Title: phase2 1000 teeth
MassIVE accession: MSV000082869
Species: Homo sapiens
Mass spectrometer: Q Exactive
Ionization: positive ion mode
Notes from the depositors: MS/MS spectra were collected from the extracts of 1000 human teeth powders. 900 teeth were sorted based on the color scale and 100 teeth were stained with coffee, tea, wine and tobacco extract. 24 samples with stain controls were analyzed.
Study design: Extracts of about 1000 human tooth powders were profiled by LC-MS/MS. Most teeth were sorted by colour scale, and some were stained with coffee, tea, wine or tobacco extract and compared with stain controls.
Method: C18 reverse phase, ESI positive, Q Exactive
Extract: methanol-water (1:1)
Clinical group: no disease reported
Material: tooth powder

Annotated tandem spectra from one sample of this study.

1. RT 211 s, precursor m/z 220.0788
strong (>30%): 220.0791 [C12H14NOS+ (precursor)]
medium (5-30%): 187.0990 [C12H13NO+•] 192.0476 [C10H10NOS+ (loss of C2H4)] 205.0553 [C11H11NOS+•] 186.0909 [C12H12NO+ (loss of H2S)]
weak (<5%): 179.0397 [C9H9NOS+•] 164.1067 203.0745 178.0321 [C9H8NOS+ (loss of C3H6)] 172.0750 [C11H10NO+ (loss of CH4S)] 160.0753 174.0600
Interpretation: C12H14NOS+; most likely C12H13NOS as [M+H]+. No structure assigned. (p = 0.93).
Possible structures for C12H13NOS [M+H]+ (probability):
- 8-methoxy-2,3,4,5-tetrahydrothiopyrano[3,2-b]indole, COc1ccc2[nH]c3c(c2c1)SCCC3 (10%)
- 6-methoxy-2,3,4,5-tetrahydrothiopyrano[3,2-b]indole, COc1cccc2c3c([nH]c12)CCCS3 (4%)
- none of these (86%)

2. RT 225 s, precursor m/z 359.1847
strong (>30%): 299.1636 [C19H23O3+ (loss of C2H4O2)]
medium (5-30%): 257.1171 [C16H17O3+] 271.1688 [C18H23O2+ (loss of C3H4O3)] 229.1220 [C15H17O2+]
weak (<5%): 359.1848 [C21H27O5+ (precursor)] 217.1226 201.1270
Interpretation: The ion is C21H27O5+. (p = 0.96)

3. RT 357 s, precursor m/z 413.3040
strong (>30%): 413.3047 [C27H41O3+ (precursor)]
medium (5-30%): 277.2154 [C18H29O2+] 395.2939 [C27H39O2+ (loss of H2O)] 367.2993 135.1166 [C10H15+] 161.0959 [C11H13O+] 95.0854 [C7H11+] 175.1115 [C12H15O+] 81.0700 121.1010 [C9H13+] 109.1011
weak (<5%): 107.0853 [C8H11+] 173.0959 [C12H13O+] 149.1324 [C11H17+] 97.0647 [C6H9O+] 163.1118 [C11H15O+] 93.0697 147.1164 [C11H15+] 97.1011 119.0855 [C9H11+] 149.0961 [C10H13O+] 163.1474 [C12H19+] 133.1009 [C10H13+] 145.1013 [C11H13+] 259.2053 [C18H27O+] 195.1372 [C12H19O2+] 161.1320 [C12H17+] 147.0806 [C10H11O+]
Interpretation: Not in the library, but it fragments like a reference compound (CC(CCC(=O)O)C1CCC2C3=CC=C4CC(=O)CCC4(C)C3CCC21C) offset by +42.0470 = +C3H6. Formula C27H40O3, [M+H]+. Treat the relationship as a lead only.

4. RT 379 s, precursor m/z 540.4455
strong (>30%): 89.0597 133.0857 327.2005 [C14H31O8+]
medium (5-30%): 256.2631 [C16H34NO+] 177.1119 311.2938 283.2629 [C18H35O2+] 284.2943 [C18H38NO+]
weak (<5%): 102.0911 239.1492 [C10H23O6+] 283.1747 221.1380 88.0756 107.0700 87.0438 85.1013 131.0702
Interpretation: The ion is C28H62NO8+. Likely class: Organooxygen compounds. (p = 0.98)
